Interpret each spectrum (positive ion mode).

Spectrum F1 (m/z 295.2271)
55.0552 73 C4H7+
67.0551 100 C5H7+
79.0550 57 C6H7+
81.0706 96 C6H9+
91.0549 49 C7H7+
93.0705 69 C7H9+
95.0861 55 C7H11+
111.0809 56 C7H11O+
277.2164 73 C18H29O2+ (loss of H2O)
295.2268 49 C18H31O3+ precursor
Assignment: Ion formula C18H31O3+; adduct and structure open. CE 27.5.

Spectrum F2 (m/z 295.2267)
55.0551 88 C4H7+
67.0551 46 C5H7+
81.0706 51 C6H9+
83.0862 100 C6H11+
91.0548 39 C7H7+
93.0705 28 C7H9+
105.0703 34 C8H9+
111.0808 28 C7H11O+
133.1012 35 C10H13+
277.2168 30 C18H29O2+ (loss of H2O)
Assignment: Ion formula C18H31O3+; adduct and structure open. CE 27.5.

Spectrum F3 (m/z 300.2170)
70.0659 2
72.0816 100 C4H10N+
96.0813 4 C6H10N+
114.0917 9 C6H12NO+
124.1124 2
282.2067 3
300.2169 48 C16H30NO4+ precursor
Assignment: Ion formula C16H30NO4+; adduct and structure open. CE 27.5.
Candidates for C16H29NO4 [M+H]+, with the chance of each: 2-(1,2,2,6,6-pentamethylpiperidin-4-yl)hexanedioic acid, CN1C(C)(C)CC(C(CCCC(=O)O)C(=O)O)CC1(C)C 12% | something else 88%

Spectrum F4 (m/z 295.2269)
55.0188 94 C3H3O+
55.0551 52 C4H7+
67.0550 46 C5H7+
81.0706 45 C6H9+
91.0548 33 C7H7+
93.0704 33 C7H9+
95.0861 32 C7H11+
111.0808 100 C7H11O+
277.2163 88 C18H29O2+ (loss of H2O)
295.2270 52 C18H31O3+ precursor
Assignment: Ion formula C18H31O3+; adduct and structure open. CE 27.5.

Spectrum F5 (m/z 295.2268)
55.0187 72 C3H3O+
55.0551 64 C4H7+
67.0550 83 C5H7+
69.0707 57 C5H9+
79.0549 56 C6H7+
81.0706 100 C6H9+
93.0704 63 C7H9+
111.0808 77 C7H11O+
277.2163 96 C18H29O2+ (loss of H2O)
295.2272 61 C18H31O3+ precursor
Assignment: Ion formula C18H31O3+; adduct and structure open. CE 27.5.
